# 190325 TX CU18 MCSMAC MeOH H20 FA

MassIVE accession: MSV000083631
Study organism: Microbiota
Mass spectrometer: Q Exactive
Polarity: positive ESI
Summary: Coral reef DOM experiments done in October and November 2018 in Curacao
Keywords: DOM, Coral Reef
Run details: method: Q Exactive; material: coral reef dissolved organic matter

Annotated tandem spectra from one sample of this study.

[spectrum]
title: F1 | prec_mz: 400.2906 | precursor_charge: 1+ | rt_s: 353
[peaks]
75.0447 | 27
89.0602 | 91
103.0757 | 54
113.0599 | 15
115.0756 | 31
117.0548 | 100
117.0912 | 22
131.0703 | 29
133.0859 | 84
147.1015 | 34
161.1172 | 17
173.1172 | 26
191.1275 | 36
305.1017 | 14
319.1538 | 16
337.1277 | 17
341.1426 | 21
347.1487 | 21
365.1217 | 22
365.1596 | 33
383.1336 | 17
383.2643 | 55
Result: C18H42NO8+; most likely C18H38O8 as [M+NH4]+. No structure assigned. Likely class: Organooxygen compounds. Estimated probability 0.94.
Peaks:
- 75.0447 C3H7O2+
- 89.0602 C4H9O2+
- 103.0757 C5H11O2+
- 113.0599 C6H9O2+
- 115.0756 C6H11O2+
- 117.0548 C5H9O3+
- 117.0912 C6H13O2+
- 131.0703 C6H11O3+
- 133.0859 C6H13O3+
- 147.1015 C7H15O3+
- 161.1172 C8H17O3+
- 173.1172 C9H17O3+
- 191.1275 C9H19O4+
- 383.2643 C18H39O8+

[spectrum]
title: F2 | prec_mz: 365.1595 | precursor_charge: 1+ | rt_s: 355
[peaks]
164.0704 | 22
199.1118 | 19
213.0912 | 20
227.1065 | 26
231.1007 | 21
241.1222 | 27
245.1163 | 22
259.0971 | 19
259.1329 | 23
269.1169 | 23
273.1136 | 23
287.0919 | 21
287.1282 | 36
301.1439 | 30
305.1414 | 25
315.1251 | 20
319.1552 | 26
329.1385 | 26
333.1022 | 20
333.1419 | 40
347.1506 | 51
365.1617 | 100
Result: Composition C19H25O7+; not identified further. Estimated probability 1.00.
Peaks:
- 199.1118 C14H15O+
- 213.0912 C14H13O2+
- 227.1065 C15H15O2+
- 241.1222 C16H17O2+
- 259.0971 C15H15O4+
- 259.1329 C16H19O3+
- 269.1169 C17H17O3+
- 273.1136 C16H17O4+
- 287.0919 C16H15O5+
- 287.1282 C17H19O4+
- 301.1439 C18H21O4+
- 319.1552 C18H23O5+
- 329.1385 C19H21O5+
- 347.1506 C19H23O6+
- 365.1617 C19H25O7+ (precursor)

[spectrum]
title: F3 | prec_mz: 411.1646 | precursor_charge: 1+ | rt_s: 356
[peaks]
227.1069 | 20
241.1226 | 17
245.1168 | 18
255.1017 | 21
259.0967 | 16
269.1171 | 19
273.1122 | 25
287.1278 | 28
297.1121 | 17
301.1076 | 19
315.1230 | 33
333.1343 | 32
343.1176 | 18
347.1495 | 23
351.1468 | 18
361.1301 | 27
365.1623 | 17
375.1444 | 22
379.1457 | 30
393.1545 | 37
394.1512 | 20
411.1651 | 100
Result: C20H27O9+; most likely C20H26O9 as [M+H]+. No structure assigned. Estimated probability 0.94.
Peaks:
- 227.1069 C15H15O2+
- 241.1226 C16H17O2+
- 259.0967 C15H15O4+
- 269.1171 C17H17O3+
- 273.1122 C16H17O4+
- 287.1278 C17H19O4+
- 297.1121 C18H17O4+
- 301.1076 C17H17O5+
- 315.1230 C18H19O5+
- 333.1343 C18H21O6+
- 343.1176 C19H19O6+
- 347.1495 C19H23O6+
- 361.1301 C19H21O7+
- 375.1444 C20H23O7+
- 393.1545 C20H25O8+
- 411.1651 C20H27O9+ (precursor)

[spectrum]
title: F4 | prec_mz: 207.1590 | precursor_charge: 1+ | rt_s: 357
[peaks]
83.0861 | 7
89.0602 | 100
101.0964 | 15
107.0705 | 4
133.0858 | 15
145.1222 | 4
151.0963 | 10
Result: Triethylene glycol monobutyl ether, CCCCOCCOCCOCCO; C10H22O4, [M+H]+. No standard was run. Likely class: Organooxygen compounds. Estimated probability 0.98.
Chance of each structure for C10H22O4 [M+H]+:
- Triethylene glycol monobutyl ether, CCCCOCCOCCOCCO 0.98
- not listed 0.02
Peaks:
- 83.0861 C6H11+
- 89.0602 C4H9O2+ (*CCOCCO)
- 101.0964 C6H13O+ (*CCOCCCC)
- 107.0705 C4H11O3+ (*OCCOCCO)
- 133.0858 C6H13O3+ (*CCOCCOCCO)
- 151.0963 C6H15O4+ (*OCCOCCOCCO)

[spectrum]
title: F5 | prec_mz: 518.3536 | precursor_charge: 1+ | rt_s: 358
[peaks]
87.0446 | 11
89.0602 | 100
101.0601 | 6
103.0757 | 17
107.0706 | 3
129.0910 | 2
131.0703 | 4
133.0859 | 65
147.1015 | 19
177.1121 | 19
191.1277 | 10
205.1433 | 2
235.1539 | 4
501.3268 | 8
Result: C23H52NO11+; most likely C23H48O11 as [M+NH4]+. No structure assigned. Likely class: Organooxygen compounds. Estimated probability 0.95.
Peaks:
- 87.0446 C4H7O2+
- 89.0602 C4H9O2+
- 101.0601 C5H9O2+
- 103.0757 C5H11O2+
- 133.0859 C6H13O3+
- 147.1015 C7H15O3+
- 177.1121 C8H17O4+
- 191.1277 C9H19O4+
- 235.1539 C11H23O5+
- 501.3268 C23H49O11+

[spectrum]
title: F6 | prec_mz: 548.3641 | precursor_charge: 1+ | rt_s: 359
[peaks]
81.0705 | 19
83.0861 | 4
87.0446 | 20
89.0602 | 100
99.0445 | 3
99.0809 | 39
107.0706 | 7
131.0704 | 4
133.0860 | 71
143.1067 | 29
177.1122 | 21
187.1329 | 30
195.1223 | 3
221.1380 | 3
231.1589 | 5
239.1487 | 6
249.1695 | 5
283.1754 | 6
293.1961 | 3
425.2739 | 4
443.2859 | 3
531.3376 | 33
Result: C24H54NO12+; most likely C24H50O12 as [M+NH4]+. No structure assigned. Likely class: Organooxygen compounds. Estimated probability 0.99.
Peaks:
- 81.0705 C6H9+
- 83.0861 C6H11+
- 87.0446 C4H7O2+
- 89.0602 C4H9O2+
- 99.0809 C6H11O+
- 107.0706 C4H11O3+
- 131.0704 C6H11O3+
- 133.0860 C6H13O3+
- 143.1067 C8H15O2+
- 177.1122 C8H17O4+
- 187.1329 C10H19O3+
- 231.1589 C12H23O4+
- 239.1487 C10H23O6+
- 249.1695 C12H25O5+
- 283.1754 C12H27O7+
- 531.3376 C24H51O12+

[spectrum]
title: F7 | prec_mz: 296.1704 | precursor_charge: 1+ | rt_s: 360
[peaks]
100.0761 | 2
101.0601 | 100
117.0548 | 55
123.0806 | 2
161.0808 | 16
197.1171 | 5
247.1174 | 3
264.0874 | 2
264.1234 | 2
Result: C12H26NO7+; most likely C12H22O7 as [M+NH4]+. No structure assigned. Estimated probability 0.94.
Peaks:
- 101.0601 C5H9O2+
- 117.0548 C5H9O3+
- 161.0808 C7H13O4+
- 197.1171 C11H17O3+

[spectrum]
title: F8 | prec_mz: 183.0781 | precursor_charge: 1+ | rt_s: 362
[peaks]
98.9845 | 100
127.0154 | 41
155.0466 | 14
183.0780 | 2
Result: Triethyl phosphate, CCOP(=O)(OCC)OCC; C6H15O4P, [M+H]+. No standard was run. Likely class: Organic phosphoric acids and derivatives. Estimated probability 0.98.
Chance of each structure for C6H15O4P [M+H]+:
- Triethyl phosphate, CCOP(=O)(OCC)OCC 0.98
- not listed 0.02
Peaks:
- 98.9845 H4O4P+
- 127.0154 C2H8O4P+
- 155.0466 C4H12O4P+
- 183.0780 C6H16O4P+ (precursor)

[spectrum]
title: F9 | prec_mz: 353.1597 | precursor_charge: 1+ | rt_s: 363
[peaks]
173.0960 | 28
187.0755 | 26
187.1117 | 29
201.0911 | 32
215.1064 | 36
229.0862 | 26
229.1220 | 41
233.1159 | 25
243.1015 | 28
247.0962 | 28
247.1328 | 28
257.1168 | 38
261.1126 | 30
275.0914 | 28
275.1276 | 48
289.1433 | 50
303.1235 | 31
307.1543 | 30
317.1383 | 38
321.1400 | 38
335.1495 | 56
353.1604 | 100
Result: C18H25O7+; most likely C18H24O7 as [M+H]+. No structure assigned. Estimated probability 0.92.
Peaks:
- 173.0960 C12H13O+
- 187.0755 C12H11O2+
- 187.1117 C13H15O+
- 201.0911 C13H13O2+
- 215.1064 C14H15O2+
- 229.1220 C15H17O2+
- 243.1015 C15H15O3+
- 247.0962 C14H15O4+
- 247.1328 C15H19O3+
- 261.1126 C15H17O4+
- 275.0914 C15H15O5+
- 275.1276 C16H19O4+
- 289.1433 C17H21O4+
- 303.1235 C17H19O5+
- 307.1543 C17H23O5+
- 317.1383 C18H21O5+
- 335.1495 C18H23O6+
- 353.1604 C18H25O7+ (precursor)

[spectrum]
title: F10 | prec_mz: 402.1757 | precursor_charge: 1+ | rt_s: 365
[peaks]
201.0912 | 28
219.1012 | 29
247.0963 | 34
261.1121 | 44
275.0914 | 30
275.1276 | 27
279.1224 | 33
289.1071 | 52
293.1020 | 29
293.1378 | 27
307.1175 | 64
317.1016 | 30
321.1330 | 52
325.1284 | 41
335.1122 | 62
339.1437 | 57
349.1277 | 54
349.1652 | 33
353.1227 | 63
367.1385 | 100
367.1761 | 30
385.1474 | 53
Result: C18H28NO9+; most likely C18H24O9 as [M+NH4]+. No structure assigned. Estimated probability 0.98.
Peaks:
- 201.0912 C13H13O2+
- 219.1012 C13H15O3+
- 261.1121 C15H17O4+
- 275.0914 C15H15O5+
- 275.1276 C16H19O4+
- 279.1224 C15H19O5+
- 289.1071 C16H17O5+
- 293.1020 C15H17O6+
- 307.1175 C16H19O6+
- 325.1284 C16H21O7+
- 339.1437 C17H23O7+
- 367.1385 C18H23O8+

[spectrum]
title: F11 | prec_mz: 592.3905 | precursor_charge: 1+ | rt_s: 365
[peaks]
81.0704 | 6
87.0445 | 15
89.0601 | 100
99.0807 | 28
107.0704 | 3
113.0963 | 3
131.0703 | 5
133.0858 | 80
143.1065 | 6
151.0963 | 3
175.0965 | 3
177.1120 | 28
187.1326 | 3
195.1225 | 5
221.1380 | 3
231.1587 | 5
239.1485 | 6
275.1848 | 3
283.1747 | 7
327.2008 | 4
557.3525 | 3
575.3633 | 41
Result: C26H58NO13+; most likely C26H54O13 as [M+NH4]+. No structure assigned. Likely class: Organooxygen compounds. Estimated probability 0.99.
Peaks:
- 81.0704 C6H9+
- 87.0445 C4H7O2+
- 89.0601 C4H9O2+
- 99.0807 C6H11O+
- 131.0703 C6H11O3+
- 133.0858 C6H13O3+
- 143.1065 C8H15O2+
- 177.1120 C8H17O4+
- 195.1225 C8H19O5+
- 231.1587 C12H23O4+
- 239.1485 C10H23O6+

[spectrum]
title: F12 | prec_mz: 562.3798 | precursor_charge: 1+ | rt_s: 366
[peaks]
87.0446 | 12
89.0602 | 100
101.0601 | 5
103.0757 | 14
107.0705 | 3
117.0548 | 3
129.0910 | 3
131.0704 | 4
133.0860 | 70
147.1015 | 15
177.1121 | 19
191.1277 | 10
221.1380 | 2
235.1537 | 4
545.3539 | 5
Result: C25H56NO12+; most likely C25H52O12 as [M+NH4]+. No structure assigned. Likely class: Organooxygen compounds. Estimated probability 0.97.
Chance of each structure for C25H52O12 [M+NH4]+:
- CC(C)OCCOCCOCCOCCOCCOCCOCCOCCOCCOCCOCCO 0.06
- CCOCCOCCOCCOCCOCCOCCOCCOCCOCCOCCOCCOC 0.05
- CC(COCCOCCOCCOCCOCCO)OCC(C)OCC(C)OCCOCCOCCO (in silico) 0.04
- not listed 0.85
Peaks:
- 87.0446 C4H7O2+
- 89.0602 C4H9O2+
- 101.0601 C5H9O2+
- 103.0757 C5H11O2+
- 131.0704 C6H11O3+
- 133.0860 C6H13O3+
- 147.1015 C7H15O3+
- 177.1121 C8H17O4+
- 191.1277 C9H19O4+
- 545.3539 C25H53O12+

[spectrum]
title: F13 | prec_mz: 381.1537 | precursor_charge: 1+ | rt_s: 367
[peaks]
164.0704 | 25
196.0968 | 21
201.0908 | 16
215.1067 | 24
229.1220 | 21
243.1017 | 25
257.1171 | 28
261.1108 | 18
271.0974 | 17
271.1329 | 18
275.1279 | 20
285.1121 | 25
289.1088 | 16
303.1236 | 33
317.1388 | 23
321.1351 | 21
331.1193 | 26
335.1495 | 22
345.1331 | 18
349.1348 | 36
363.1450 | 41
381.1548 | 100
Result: C19H25O8+; most likely C19H24O8 as [M+H]+. No structure assigned. Estimated probability 0.92.
Peaks:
- 201.0908 C13H13O2+
- 215.1067 C14H15O2+
- 229.1220 C15H17O2+
- 243.1017 C15H15O3+
- 257.1171 C16H17O3+
- 271.0974 C16H15O4+
- 271.1329 C17H19O3+
- 275.1279 C16H19O4+
- 285.1121 C17H17O4+
- 303.1236 C17H19O5+
- 317.1388 C18H21O5+
- 331.1193 C18H19O6+
- 335.1495 C18H23O6+
- 345.1331 C19H21O6+
- 363.1450 C19H23O7+
- 381.1548 C19H25O8+ (precursor)

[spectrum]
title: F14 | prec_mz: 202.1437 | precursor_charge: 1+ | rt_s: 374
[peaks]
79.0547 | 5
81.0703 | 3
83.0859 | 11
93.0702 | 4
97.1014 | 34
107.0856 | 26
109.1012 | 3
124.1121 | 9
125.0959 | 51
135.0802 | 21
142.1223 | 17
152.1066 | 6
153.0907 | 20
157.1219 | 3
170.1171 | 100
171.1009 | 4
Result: C10H20NO3+; most likely C10H19NO3 as [M+H]+. No structure assigned. Likely class: Fatty Acyls. Estimated probability 0.99.
Chance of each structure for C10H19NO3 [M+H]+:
- methyl 9-amino-9-oxononanoate, COC(=O)CCCCCCCC(N)=O 0.42
- 10-amino-10-oxodecanoic acid, NC(=O)CCCCCCCCC(=O)O 0.03
- 8-amino-3,6-dimethyl-8-oxooctanoic acid, CC(CCC(C)CC(=O)O)CC(N)=O 0.03
- not listed 0.52
Peaks:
- 79.0547 C6H7+
- 83.0859 C6H11+
- 93.0702 C7H9+
- 97.1014 C7H13+
- 107.0856 C8H11+
- 124.1121 C8H14N+
- 125.0959 C8H13O+
- 135.0802 C9H11O+
- 142.1223 C8H16NO+
- 152.1066 C9H14NO+
- 153.0907 C9H13O2+
- 170.1171 C9H16NO2+

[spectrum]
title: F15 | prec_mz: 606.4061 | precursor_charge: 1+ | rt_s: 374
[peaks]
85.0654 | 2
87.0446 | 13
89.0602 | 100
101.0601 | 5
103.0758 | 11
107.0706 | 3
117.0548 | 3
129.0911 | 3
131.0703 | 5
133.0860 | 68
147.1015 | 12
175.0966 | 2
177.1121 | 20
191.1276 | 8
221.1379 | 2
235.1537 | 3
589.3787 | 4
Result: C27H60NO13+; most likely C27H56O13 as [M+NH4]+. No structure assigned. Likely class: Organooxygen compounds. Estimated probability 0.99.
Peaks:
- 87.0446 C4H7O2+
- 89.0602 C4H9O2+
- 101.0601 C5H9O2+
- 103.0758 C5H11O2+
- 131.0703 C6H11O3+
- 133.0860 C6H13O3+
- 147.1015 C7H15O3+
- 177.1121 C8H17O4+
- 191.1276 C9H19O4+

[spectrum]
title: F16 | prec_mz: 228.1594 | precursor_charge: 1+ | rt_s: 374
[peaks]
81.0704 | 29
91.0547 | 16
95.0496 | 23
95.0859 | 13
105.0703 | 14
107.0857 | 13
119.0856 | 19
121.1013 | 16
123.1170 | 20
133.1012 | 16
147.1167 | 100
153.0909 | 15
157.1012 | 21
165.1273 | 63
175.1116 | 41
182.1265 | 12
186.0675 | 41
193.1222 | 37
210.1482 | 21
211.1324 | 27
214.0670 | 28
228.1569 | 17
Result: Composition C12H22NO3+; not identified further. Estimated probability 1.00.
Peaks:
- 81.0704 C6H9+
- 91.0547 C7H7+
- 95.0496 C6H7O+
- 95.0859 C7H11+
- 105.0703 C8H9+
- 107.0857 C8H11+
- 119.0856 C9H11+
- 121.1013 C9H13+
- 123.1170 C9H15+
- 133.1012 C10H13+
- 147.1167 C11H15+
- 153.0909 C9H13O2+
- 157.1012 C12H13+
- 165.1273 C11H17O+
- 175.1116 C12H15O+
- 193.1222 C12H17O2+

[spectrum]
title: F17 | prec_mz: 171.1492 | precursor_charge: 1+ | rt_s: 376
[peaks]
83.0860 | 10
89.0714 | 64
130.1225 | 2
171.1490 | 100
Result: C9H19N2O+; most likely C9H18N2O as [M+H]+. No structure assigned. Estimated probability 0.96.
Peaks:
- 83.0860 C6H11+
- 89.0714 C3H9N2O+
- 171.1490 C9H19N2O+ (precursor)

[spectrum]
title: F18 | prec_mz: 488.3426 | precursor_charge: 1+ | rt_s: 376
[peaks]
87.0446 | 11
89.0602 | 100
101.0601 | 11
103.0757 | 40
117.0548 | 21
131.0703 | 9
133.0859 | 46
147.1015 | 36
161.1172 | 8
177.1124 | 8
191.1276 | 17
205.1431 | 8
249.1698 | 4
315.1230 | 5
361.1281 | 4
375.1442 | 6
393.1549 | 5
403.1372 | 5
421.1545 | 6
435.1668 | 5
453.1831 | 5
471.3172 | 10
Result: C22H50NO10+; most likely C22H46O10 as [M+NH4]+. No structure assigned. Likely class: Organooxygen compounds. Estimated probability 0.97.
Peaks:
- 87.0446 C4H7O2+
- 89.0602 C4H9O2+
- 101.0601 C5H9O2+
- 103.0757 C5H11O2+
- 117.0548 C5H9O3+
- 131.0703 C6H11O3+
- 133.0859 C6H13O3+
- 147.1015 C7H15O3+
- 161.1172 C8H17O3+
- 177.1124 C8H17O4+
- 191.1276 C9H19O4+
- 205.1431 C10H21O4+
- 249.1698 C12H25O5+
- 471.3172 C22H47O10+

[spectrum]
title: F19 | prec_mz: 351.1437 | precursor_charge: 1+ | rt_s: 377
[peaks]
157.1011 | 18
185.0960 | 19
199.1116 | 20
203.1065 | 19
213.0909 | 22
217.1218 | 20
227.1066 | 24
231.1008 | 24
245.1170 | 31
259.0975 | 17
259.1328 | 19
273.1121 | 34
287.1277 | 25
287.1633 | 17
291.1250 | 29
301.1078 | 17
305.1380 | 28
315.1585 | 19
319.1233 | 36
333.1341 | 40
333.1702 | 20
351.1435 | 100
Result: C18H23O7+; most likely C18H22O7 as [M+H]+. No structure assigned. Estimated probability 0.94.
Peaks:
- 157.1011 C12H13+
- 185.0960 C13H13O+
- 199.1116 C14H15O+
- 203.1065 C13H15O2+
- 213.0909 C14H13O2+
- 227.1066 C15H15O2+
- 245.1170 C15H17O3+
- 259.0975 C15H15O4+
- 259.1328 C16H19O3+
- 273.1121 C16H17O4+
- 287.1277 C17H19O4+
- 301.1078 C17H17O5+
- 333.1341 C18H21O6+
- 351.1435 C18H23O7+ (precursor)

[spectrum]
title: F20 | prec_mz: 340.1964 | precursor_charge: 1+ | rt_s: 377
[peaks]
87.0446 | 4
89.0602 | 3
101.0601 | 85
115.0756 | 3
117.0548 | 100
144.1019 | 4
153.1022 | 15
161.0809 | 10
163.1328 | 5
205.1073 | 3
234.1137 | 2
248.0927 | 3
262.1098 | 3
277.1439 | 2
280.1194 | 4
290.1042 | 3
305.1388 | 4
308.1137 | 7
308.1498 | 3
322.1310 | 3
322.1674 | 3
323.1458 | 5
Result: C14H30NO8+; most likely C14H26O8 as [M+NH4]+. No structure assigned. Estimated probability 0.90.
Chance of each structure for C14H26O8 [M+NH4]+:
- COC(=O)COCCOCCOCCOCCOCC(C)=O (in silico) 0.13
- COC(=O)CCOCCOCCOCCOCCC(=O)OC 0.03
- O=CCCOCCOCCOCCOCCOCCC(=O)O 0.03
- not listed 0.81
Peaks:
- 101.0601 C5H9O2+
- 117.0548 C5H9O3+
- 161.0809 C7H13O4+
- 163.1328 C8H19O3+

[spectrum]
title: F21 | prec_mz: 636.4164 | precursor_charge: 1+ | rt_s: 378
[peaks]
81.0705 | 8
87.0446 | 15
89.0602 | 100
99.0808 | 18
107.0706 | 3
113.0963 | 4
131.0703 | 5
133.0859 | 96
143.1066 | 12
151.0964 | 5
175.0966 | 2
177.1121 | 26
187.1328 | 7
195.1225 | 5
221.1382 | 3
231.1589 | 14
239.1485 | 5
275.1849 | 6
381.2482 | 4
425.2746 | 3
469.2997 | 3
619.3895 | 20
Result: C28H62NO14+; most likely C28H58O14 as [M+NH4]+. No structure assigned. Estimated probability 0.99.
Peaks:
- 81.0705 C6H9+
- 87.0446 C4H7O2+
- 89.0602 C4H9O2+
- 99.0808 C6H11O+
- 131.0703 C6H11O3+
- 133.0859 C6H13O3+
- 143.1066 C8H15O2+
- 151.0964 C6H15O4+
- 177.1121 C8H17O4+
- 187.1328 C10H19O3+
- 195.1225 C8H19O5+
- 231.1589 C12H23O4+
- 239.1485 C10H23O6+
- 619.3895 C28H59O14+

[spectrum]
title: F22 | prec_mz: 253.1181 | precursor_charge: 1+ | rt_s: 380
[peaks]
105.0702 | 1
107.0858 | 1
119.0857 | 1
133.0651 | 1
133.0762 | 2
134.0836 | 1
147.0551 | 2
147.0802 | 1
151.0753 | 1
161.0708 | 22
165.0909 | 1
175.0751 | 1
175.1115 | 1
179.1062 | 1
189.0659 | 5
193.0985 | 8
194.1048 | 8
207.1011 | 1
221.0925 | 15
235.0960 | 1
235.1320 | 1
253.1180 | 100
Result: C12H17N2O4+; most likely C12H16N2O4 as [M+H]+. No structure assigned. Estimated probability 0.99.
Chance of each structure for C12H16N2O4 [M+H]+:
- methyl 3-[5-(3-methoxy-3-oxopropyl)pyrazin-2-yl]propanoate, COC(=O)CCc1cnc(CCC(=O)OC)cn1 0.11
- not listed 0.89
Peaks:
- 105.0702 C8H9+
- 107.0858 C8H11+
- 119.0857 C9H11+
- 133.0651 C9H9O+
- 133.0762 C8H9N2+
- 147.0551 C8H7N2O+
- 147.0802 C10H11O+
- 151.0753 C9H11O2+
- 161.0708 C9H9N2O+
- 165.0909 C10H13O2+
- 175.0751 C11H11O2+
- 189.0659 C10H9N2O2+
- 193.0985 C10H13N2O2+
- 194.1048 C10H14N2O2+•
- 221.0925 C11H13N2O3+
- 253.1180 C12H17N2O4+ (precursor)

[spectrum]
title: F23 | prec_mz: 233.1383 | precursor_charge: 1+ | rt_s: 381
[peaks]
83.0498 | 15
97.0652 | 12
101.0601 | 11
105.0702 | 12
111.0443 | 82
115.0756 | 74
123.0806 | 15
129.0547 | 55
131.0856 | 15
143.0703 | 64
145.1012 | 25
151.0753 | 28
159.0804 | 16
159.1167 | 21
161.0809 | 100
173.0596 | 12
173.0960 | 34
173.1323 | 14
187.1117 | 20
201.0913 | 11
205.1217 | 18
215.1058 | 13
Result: C11H21O5+; most likely C11H20O5 as [M+H]+. No structure assigned. Estimated probability 0.94.
Chance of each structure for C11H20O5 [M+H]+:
- 6-O-(4-hydroxybutyl) 1-O-methyl hexanedioate, COC(=O)CCCCC(=O)OCCCCO 0.15
- 7-(4-hydroxybutoxy)-7-oxoheptanoic acid, O=C(O)CCCCCC(=O)OCCCCO 0.09
- 7-(3-hydroxybutoxy)-7-oxoheptanoic acid, CC(O)CCOC(=O)CCCCCC(=O)O 0.04
- not listed 0.72
Peaks:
- 83.0498 C5H7O+
- 97.0652 C6H9O+
- 101.0601 C5H9O2+
- 105.0702 C8H9+
- 111.0443 C6H7O2+
- 115.0756 C6H11O2+
- 123.0806 C8H11O+
- 129.0547 C6H9O3+
- 131.0856 C10H11+
- 143.0703 C7H11O3+
- 151.0753 C9H11O2+
- 161.0809 C7H13O4+

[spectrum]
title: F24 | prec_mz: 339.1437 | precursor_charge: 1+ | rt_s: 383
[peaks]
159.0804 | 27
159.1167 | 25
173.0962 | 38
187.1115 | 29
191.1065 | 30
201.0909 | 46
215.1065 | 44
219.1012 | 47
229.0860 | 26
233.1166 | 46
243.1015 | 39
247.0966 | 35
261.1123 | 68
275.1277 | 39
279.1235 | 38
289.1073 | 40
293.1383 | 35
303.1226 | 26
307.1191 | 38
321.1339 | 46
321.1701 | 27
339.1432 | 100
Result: Composition C17H23O7+; not identified further. Estimated probability 1.00.
Peaks:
- 159.0804 C11H11O+
- 159.1167 C12H15+
- 173.0962 C12H13O+
- 187.1115 C13H15O+
- 191.1065 C12H15O2+
- 201.0909 C13H13O2+
- 215.1065 C14H15O2+
- 219.1012 C13H15O3+
- 229.0860 C14H13O3+
- 243.1015 C15H15O3+
- 247.0966 C14H15O4+
- 261.1123 C15H17O4+
- 275.1277 C16H19O4+
- 279.1235 C15H19O5+
- 289.1073 C16H17O5+
- 293.1383 C16H21O5+
- 303.1226 C17H19O5+
- 307.1191 C16H19O6+
- 321.1339 C17H21O6+
- 339.1432 C17H23O7+ (precursor)

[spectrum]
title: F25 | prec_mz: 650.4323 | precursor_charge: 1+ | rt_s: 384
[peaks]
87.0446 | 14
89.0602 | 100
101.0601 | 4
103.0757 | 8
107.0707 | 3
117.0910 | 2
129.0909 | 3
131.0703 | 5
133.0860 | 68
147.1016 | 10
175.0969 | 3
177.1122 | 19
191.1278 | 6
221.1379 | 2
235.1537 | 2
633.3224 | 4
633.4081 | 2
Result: C29H64NO14+; most likely C29H60O14 as [M+NH4]+. No structure assigned. Likely class: Organooxygen compounds. Estimated probability 0.91.
Peaks:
- 87.0446 C4H7O2+
- 89.0602 C4H9O2+
- 101.0601 C5H9O2+
- 103.0757 C5H11O2+
- 131.0703 C6H11O3+
- 133.0860 C6H13O3+
- 147.1016 C7H15O3+
- 177.1122 C8H17O4+
- 191.1278 C9H19O4+
